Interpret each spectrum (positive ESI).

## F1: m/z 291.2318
m/z 55.054  147 = C4H7+ / 67.054  253 = C5H7+ / 79.054  404 = C6H7+ / 81.070  381 = C6H9+ / 91.062  171 / 93.070  640 = C7H9+ / 95.085  175 = C7H11+ / 107.085  373 = C8H11+ / 119.085  165 = C9H11+ / 121.101  322 = C9H13+ / 135.117  255 = C10H15+ / 149.133  243 = C11H17+ / 259.205  151 = C18H27O+ (CH4O lost) / 291.232  999 = C19H31O2+ precursor
Assignment: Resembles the [M+H]+ spectrum of FA 18:4 (m/z 277.2162); the precursor differs by +CH2. Ion C19H31O2+, neutral C19H30O2. Suggests one more CH2 (methylated form or homolog). The scaffold is a hypothesis. Retention time: 7.6 min.

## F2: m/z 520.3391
m/z 60.081  107 = C3H10N+ / 67.054  33 / 71.073  48 / 81.070  59 = C6H9+ / 86.096  441 = C5H12N+ / 98.984  31 / 104.107  750 = C5H14NO+ / 125.000  255 = C2H6O4P+ / 184.073  999 = C5H15NO4P+ / 502.330  70 = C26H49NO6P+ (H2O lost) / 520.339  259 = C26H51NO7P+ precursor
Assignment: [M+H]+ of LPC 18:2, C26H50NO7P (rule-based lipid annotation). Retention time: 7.6 min.

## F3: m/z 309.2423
m/z 55.054  357 = C4H7+ / 67.054  817 = C5H7+ / 69.070  358 = C5H9+ / 79.054  492 = C6H7+ / 81.070  740 = C6H9+ / 93.070  629 = C7H9+ / 95.085  542 = C7H11+ / 97.101  242 = C7H13+ / 105.070  241 = C8H9+ / 107.085  380 = C8H11+ / 109.101  280 = C8H13+ / 121.101  312 = C9H13+ / 277.216  999 = C18H29O2+ (CH4O lost) / 309.242  435 = C19H33O3+ precursor
Assignment: The ion is C19H33O3+. Likely class: Fatty Acyls. Retention time: 7.6 min.

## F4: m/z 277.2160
m/z 55.054  229 = C4H7+ / 67.054  429 = C5H7+ / 69.070  218 = C5H9+ / 79.054  434 = C6H7+ / 81.033  244 = C5H5O+ / 81.070  472 = C6H9+ / 93.070  491 = C7H9+ / 95.049  208 = C6H7O+ / 95.086  217 = C7H11+ / 107.086  274 = C8H11+ / 121.101  211 = C9H13+ / 135.117  177 = C10H15+ / 151.112  171 = C10H15O+ / 277.216  999 = C18H29O2+ precursor
Assignment: The ion is C18H29O2+. Retention time: 7.6 min.

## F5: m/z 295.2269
m/z 55.054  280 = C4H7+ / 67.054  435 = C5H7+ / 69.070  352 = C5H9+ / 79.054  335 = C6H7+ / 81.033  465 = C5H5O+ / 81.070  422 = C6H9+ / 93.070  327 = C7H9+ / 95.049  289 = C6H7O+ / 95.085  270 = C7H11+ / 105.070  169 = C8H9+ / 107.085  235 = C8H11+ / 133.101  170 = C10H13+ / 151.112  399 = C10H15O+ / 277.216  999 = C18H29O2+ (H2O lost)
Assignment: The ion is C18H31O3+. Retention time: 7.6 min.

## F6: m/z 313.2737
m/z 55.054  696 = C4H7+ / 57.070  263 = C4H9+ / 67.054  528 = C5H7+ / 69.070  975 = C5H9+ / 81.070  999 = C6H9+ / 83.085  752 = C6H11+ / 93.070  322 = C7H9+ / 95.085  814 = C7H11+ / 97.101  531 = C7H13+ / 107.085  235 = C8H11+ / 109.101  404 = C8H13+ / 121.101  230 = C9H13+ / 245.225  268 = C18H29+ (CH8O3 lost) / 263.236  280 = C18H31O+ (CH6O2 lost)
Assignment: The ion is C19H37O3+. Likely class: Fatty Acyls. Retention time: 7.6 min.

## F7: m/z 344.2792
m/z 55.054  536 = C4H7+ / 67.054  999 = C5H7+ / 69.070  349 = C5H9+ / 71.085  429 = C5H11+ / 79.054  370 = C6H7+ / 81.070  788 = C6H9+ / 83.085  369 = C6H11+ / 93.070  588 = C7H9+ / 95.085  480 = C7H11+ / 97.101  362 = C7H13+ / 109.101  679 = C8H13+ / 173.117  690 = C9H17O3+ / 203.127  413 = C10H19O4+ / 277.216  785 = C18H29O2+ (CH9NO2 lost)
Assignment: The ion is C19H38NO4+. Likely class: Fatty Acyls. Retention time: 7.6 min.

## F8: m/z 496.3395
m/z 57.070  38 / 60.081  148 = C3H10N+ / 71.073  61 / 86.096  498 = C5H12N+ / 98.984  40 = H4O4P+ / 104.107  980 = C5H14NO+ / 125.000  257 = C2H6O4P+ / 184.073  999 = C5H15NO4P+ / 478.329  82 = C24H49NO6P+ (H2O lost) / 496.340  380 = C24H51NO7P+ precursor
Assignment: Fragments are those of a lysophosphatidylcholine. Mass fits LPC 16:0, C24H50NO7P, as [M+H]+. Branching and the place of the chain on the backbone are not determined. Retention time: 7.6 min.

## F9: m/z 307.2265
m/z 55.054  247 = C4H7+ / 67.054  257 = C5H7+ / 79.054  219 = C6H7+ / 81.070  240 = C6H9+ / 93.070  226 = C7H9+ / 95.086  313 = C7H11+ / 107.085  224 = C8H11+ / 119.085  201 = C9H11+ / 121.101  183 = C9H13+ / 123.080  186 = C8H11O+ / 135.080  176 = C9H11O+ / 151.112  300 = C10H15O+ / 275.201  448 = C18H27O2+ (CH4O lost) / 307.226  999 = C19H31O3+ precursor
Assignment: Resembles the [M+H-H2O]+ spectrum of FA 18:3;O2 (m/z 293.2111); the precursor differs by +CH2. Ion formula C19H31O3+. The formula is firmer than the structure. Retention time: 7.6 min.

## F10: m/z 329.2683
m/z 55.054  259 = C4H7+ / 67.054  663 = C5H7+ / 69.070  382 = C5H9+ / 79.054  280 = C6H7+ / 81.070  983 = C6H9+ / 93.070  332 = C7H9+ / 95.085  802 = C7H11+ / 107.085  216 = C8H11+ / 109.101  396 = C8H13+ / 121.101  336 = C9H13+ / 123.117  212 = C9H15+ / 201.148  202 = C11H21O3+ / 261.221  278 = C18H29O+ (CH8O3 lost) / 279.232  999 = C18H31O2+ (CH6O2 lost)
Assignment: Likely formula C19H36O4 ([M+H]+, ion C19H37O4+). Retention time: 7.6 min.

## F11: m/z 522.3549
m/z 60.081  139 = C3H10N+ / 71.073  51 / 86.096  488 = C5H12N+ / 98.984  33 / 104.107  770 = C5H14NO+ / 125.000  253 = C2H6O4P+ / 184.073  999 = C5H15NO4P+ / 504.344  62 = C26H51NO6P+ (H2O lost) / 522.355  289 = C26H53NO7P+ precursor
Assignment: lysophosphatidylcholine; LPC 18:1; C26H52NO7P; [M+H]+. Retention time: 7.6 min.

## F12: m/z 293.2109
m/z 55.054  148 = C4H7+ / 67.054  543 = C5H7+ / 69.070  116 = C5H9+ / 79.054  170 = C6H7+ / 81.070  545 = C6H9+ / 93.070  174 = C7H9+ / 95.085  549 = C7H11+ / 107.049  83 = C7H7O+ / 107.085  98 = C8H11+ / 109.101  227 = C8H13+ / 121.101  113 = C9H13+ / 123.117  122 = C9H15+ / 275.201  85 = C18H27O2+ (H2O lost) / 293.211  999 = C18H29O3+ precursor
Assignment: The ion is C18H29O3+. Likely class: Fatty Acyls. May be an in-source fragment. Retention time: 7.6 min.

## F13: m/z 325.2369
m/z 55.054  180 = C4H7+ / 67.054  220 = C5H7+ / 69.070  99 = C5H9+ / 71.086  172 = C5H11+ / 79.054  149 = C6H7+ / 81.070  232 = C6H9+ / 93.070  130 = C7H9+ / 97.101  110 = C7H13+ / 99.080  106 = C6H11O+ / 105.070  99 = C8H9+ / 125.096  108 = C8H13O+ / 275.202  107 / 293.211  999 = C18H29O3+ (CH4O lost) / 307.227  135 = C19H31O3+ (H2O lost)
Assignment: The ion is C19H33O4+. Retention time: 7.7 min.

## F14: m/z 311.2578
m/z 55.054  250 = C4H7+ / 67.054  778 = C5H7+ / 69.070  380 = C5H9+ / 79.054  258 = C6H7+ / 81.070  999 = C6H9+ / 83.085  156 = C6H11+ / 93.070  312 = C7H9+ / 95.085  904 = C7H11+ / 107.086  161 = C8H11+ / 109.101  412 = C8H13+ / 121.101  267 = C9H13+ / 123.117  185 = C9H15+ / 261.221  217 = C18H29O+ (CH6O2 lost) / 279.232  506 = C18H31O2+ (CH4O lost)
Assignment: The ion is C19H35O3+. Likely class: Fatty Acyls. Retention time: 7.7 min.

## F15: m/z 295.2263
m/z 55.054  355 = C4H7+ / 67.054  570 = C5H7+ / 69.070  438 = C5H9+ / 79.054  323 = C6H7+ / 81.033  531 = C5H5O+ / 81.070  546 = C6H9+ / 83.085  222 = C6H11+ / 93.070  390 = C7H9+ / 95.049  299 = C6H7O+ / 95.086  332 = C7H11+ / 107.085  273 = C8H11+ / 109.101  213 = C8H13+ / 151.111  408 = C10H15O+ / 277.216  999 = C18H29O2+ (H2O lost)
Assignment: The ion is C18H31O3+. Retention time: 7.7 min.

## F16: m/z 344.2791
m/z 55.054  525 = C4H7+ / 67.054  999 = C5H7+ / 69.070  406 = C5H9+ / 71.086  462 = C5H11+ / 79.054  361 = C6H7+ / 81.070  701 = C6H9+ / 93.070  531 = C7H9+ / 95.085  537 = C7H11+ / 99.080  363 = C6H11O+ / 109.101  619 = C8H13+ / 125.096  386 = C8H13O+ / 173.117  664 = C9H17O3+ / 203.127  361 = C10H19O4+ / 277.216  867 = C18H29O2+ (CH9NO2 lost)
Assignment: The ion is C19H38NO4+. Likely class: Fatty Acyls. Retention time: 7.7 min.

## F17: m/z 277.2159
m/z 55.054  236 = C4H7+ / 67.054  485 = C5H7+ / 69.070  272 = C5H9+ / 79.054  453 = C6H7+ / 81.033  243 = C5H5O+ / 81.070  525 = C6H9+ / 93.070  538 = C7H9+ / 95.049  204 = C6H7O+ / 95.085  282 = C7H11+ / 105.070  189 = C8H9+ / 107.085  250 = C8H11+ / 121.101  224 = C9H13+ / 151.112  218 = C10H15O+ / 277.216  999 = C18H29O2+ precursor
Assignment: The ion is C18H29O2+. Retention time: 7.7 min.

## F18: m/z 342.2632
m/z 55.018  658 = C3H3O+ / 55.054  445 = C4H7+ / 67.054  328 = C5H7+ / 69.070  199 = C5H9+ / 79.054  238 = C6H7+ / 81.070  333 = C6H9+ / 93.070  269 = C7H9+ / 95.085  282 = C7H11+ / 97.101  180 = C7H13+ / 107.085  179 = C8H11+ / 125.096  999 = C8H13O+ / 275.200  276 = C18H27O2+ (CH9NO2 lost) / 293.211  410 = C18H29O3+ (CH7NO lost) / 307.227  262 = C19H31O3+ (H2O + NH3 lost)
Assignment: The ion is C19H36NO4+. Retention time: 7.7 min.

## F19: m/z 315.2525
m/z 55.054  138 = C4H7+ / 67.054  147 = C5H7+ / 69.070  394 = C5H9+ / 79.054  128 = C6H7+ / 81.070  279 = C6H9+ / 93.070  261 = C7H9+ / 95.085  151 = C7H11+ / 97.065  105 = C6H9O+ / 97.101  269 = C7H13+ / 121.101  465 = C9H13+ / 139.112  561 = C9H15O+ / 149.096  109 = C10H13O+ / 203.128  999 = C10H19O4+ / 259.190  453 = C14H27O4+ from *OC(=O)CCCCCCCCC(=O)OCCCC
Assignment: [M+H]+, C18H34O4, CCCCOC(=O)CCCCCCCCC(=O)OCCCC, Dibutyl sebacate [level 2]. Belongs to Fatty Acyls. Retention time: 7.7 min.

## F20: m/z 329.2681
m/z 55.054  256 = C4H7+ / 67.054  664 = C5H7+ / 69.070  378 = C5H9+ / 79.054  246 = C6H7+ / 81.070  999 = C6H9+ / 83.085  198 = C6H11+ / 93.070  344 = C7H9+ / 95.085  880 = C7H11+ / 109.101  391 = C8H13+ / 121.101  287 = C9H13+ / 123.117  246 = C9H15+ / 261.221  307 = C18H29O+ (CH8O3 lost) / 279.232  993 = C18H31O2+ (CH6O2 lost) / 297.242  173 = C18H33O3+ (CH4O lost)
Assignment: The ion is C19H37O4+. Retention time: 7.7 min.

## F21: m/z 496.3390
m/z 57.070  36 / 60.081  151 = C3H10N+ / 71.073  47 / 86.096  470 = C5H12N+ / 98.984  30 / 104.107  999 = C5H14NO+ / 125.000  256 = C2H6O4P+ / 184.073  983 = C5H15NO4P+ / 478.329  88 = C24H49NO6P+ (H2O lost) / 496.340  390 = C24H51NO7P+ precursor
Assignment: LPC 16:0, C24H50NO7P, [M+H]+; lysophosphatidylcholine by its class-specific fragments. Retention time: 7.7 min.

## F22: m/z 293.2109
m/z 55.054  157 = C4H7+ / 67.054  585 = C5H7+ / 69.070  122 = C5H9+ / 79.054  199 = C6H7+ / 81.070  679 = C6H9+ / 93.070  185 = C7H9+ / 95.085  569 = C7H11+ / 105.070  95 = C8H9+ / 107.086  117 = C8H11+ / 109.101  214 = C8H13+ / 121.101  121 = C9H13+ / 123.117  131 = C9H15+ / 275.201  117 = C18H27O2+ (H2O lost) / 293.211  999 = C18H29O3+ precursor
Assignment: The ion is C18H29O3+. Likely class: Fatty Acyls. May be an in-source fragment. Retention time: 7.7 min.

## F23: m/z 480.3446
m/z 60.081  143 = C3H10N+ / 71.073  79 / 86.096  673 = C5H12N+ / 98.984  64 = H4O4P+ / 104.107  816 = C5H14NO+ / 125.000  449 = C2H6O4P+ / 181.026  138 = C5H10O5P+ / 184.073  327 = C5H15NO4P+ / 240.100  96 = C8H19NO5P+ / 480.344  999 = C24H51NO6P+ precursor
Assignment: The ion is C24H51NO6P+. Likely class: Glycerophospholipids. Retention time: 7.7 min.

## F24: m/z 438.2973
m/z 55.054  104 / 56.050  70 / 58.065  106 / 67.054  64 / 69.070  104 / 83.085  65 = C6H11+ / 84.081  306 = C5H10N+ / 98.984  72 = H4O4P+ / 155.011  90 = C3H8O5P+ / 266.284  999 = C18H36N+ / 284.294  495 = C18H38NO+ / 364.260  70 = C18H39NO4P+ (C3H6O2 lost) / 420.286  357 = C21H43NO5P+ (H2O lost) / 438.297  677 = C21H45NO6P+ precursor
Assignment: C21H44NO6P, [M+H]+: LPE O-16:1 or an isomer (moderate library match). Class: ether lysophosphatidylethanolamine. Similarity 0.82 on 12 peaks. Retention time: 7.7 min.

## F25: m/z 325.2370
m/z 55.054  183 = C4H7+ / 67.054  158 = C5H7+ / 69.070  84 = C5H9+ / 71.085  150 = C5H11+ / 79.054  124 = C6H7+ / 81.070  137 = C6H9+ / 93.070  119 = C7H9+ / 95.085  98 = C7H11+ / 97.101  76 = C7H13+ / 107.086  86 = C8H11+ / 125.096  133 = C8H13O+ / 275.201  108 = C18H27O2+ (CH6O2 lost) / 293.211  999 = C18H29O3+ (CH4O lost) / 307.227  125 = C19H31O3+ (H2O lost)
Assignment: The ion is C19H33O4+. Retention time: 7.7 min.

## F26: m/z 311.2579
m/z 55.054  308 = C4H7+ / 67.054  753 = C5H7+ / 69.070  335 = C5H9+ / 71.049  188 = C4H7O+ / 79.054  269 = C6H7+ / 81.070  999 = C6H9+ / 83.085  223 = C6H11+ / 93.070  321 = C7H9+ / 95.085  998 = C7H11+ / 107.085  201 = C8H11+ / 109.101  442 = C8H13+ / 121.101  292 = C9H13+ / 261.221  224 = C18H29O+ (CH6O2 lost) / 279.232  521 = C18H31O2+ (CH4O lost)
Assignment: The ion is C19H35O3+. Likely class: Fatty Acyls. Retention time: 7.7 min.

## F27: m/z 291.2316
m/z 55.054  236 = C4H7+ / 67.054  385 = C5H7+ / 69.070  174 = C5H9+ / 79.054  664 = C6H7+ / 81.070  418 = C6H9+ / 93.070  910 = C7H9+ / 95.085  363 = C7H11+ / 105.070  213 = C8H9+ / 107.085  515 = C8H11+ / 121.101  443 = C9H13+ / 133.101  159 = C10H13+ / 135.117  551 = C10H15+ / 149.132  280 = C11H17+ / 291.232  999 = C19H31O2+ precursor
Assignment: The ion is C19H31O2+. Likely class: Fatty Acyls. Retention time: 7.7 min.

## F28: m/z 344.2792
m/z 55.054  388 = C4H7+ / 67.054  711 = C5H7+ / 69.070  311 = C5H9+ / 71.086  334 = C5H11+ / 79.054  277 = C6H7+ / 81.070  567 = C6H9+ / 93.070  472 = C7H9+ / 95.085  407 = C7H11+ / 107.085  252 = C8H11+ / 109.101  406 = C8H13+ / 121.101  253 = C9H13+ / 173.118  329 = C9H17O3+ / 203.128  235 = C10H19O4+ / 277.216  999 = C18H29O2+ (CH9NO2 lost)
Assignment: The ion is C19H38NO4+. Likely class: Fatty Acyls. Retention time: 7.7 min.

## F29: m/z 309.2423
m/z 55.054  452 = C4H7+ / 67.054  792 = C5H7+ / 69.070  370 = C5H9+ / 79.054  474 = C6H7+ / 81.033  268 = C5H5O+ / 81.070  602 = C6H9+ / 93.070  639 = C7H9+ / 95.049  306 = C6H7O+ / 95.085  456 = C7H11+ / 107.085  297 = C8H11+ / 109.101  237 = C8H13+ / 121.101  302 = C9H13+ / 277.216  999 = C18H29O2+ (CH4O lost) / 309.242  242 = C19H33O3+ precursor
Assignment: The ion is C19H33O3+. Likely class: Fatty Acyls. Retention time: 7.7 min.

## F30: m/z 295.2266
m/z 55.054  379 = C4H7+ / 67.054  659 = C5H7+ / 69.070  498 = C5H9+ / 79.054  410 = C6H7+ / 81.033  625 = C5H5O+ / 81.070  624 = C6H9+ / 93.070  433 = C7H9+ / 95.049  401 = C6H7O+ / 95.085  313 = C7H11+ / 105.070  266 = C8H9+ / 107.086  320 = C8H11+ / 151.112  466 = C10H15O+ / 277.216  999 = C18H29O2+ (H2O lost) / 295.228  237 = C18H31O3+ precursor
Assignment: The ion is C18H31O3+. Retention time: 7.7 min.

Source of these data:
Source: Mus musculus
Acquired on: Q Exactive
Study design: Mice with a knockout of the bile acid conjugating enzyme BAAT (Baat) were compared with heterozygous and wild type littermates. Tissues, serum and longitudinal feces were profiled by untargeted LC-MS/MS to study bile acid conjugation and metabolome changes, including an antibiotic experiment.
Sample: material: feces; extract: 70% methanol; genotype: Baat knockout
Dataset: BAAT knockout mouse metabolome
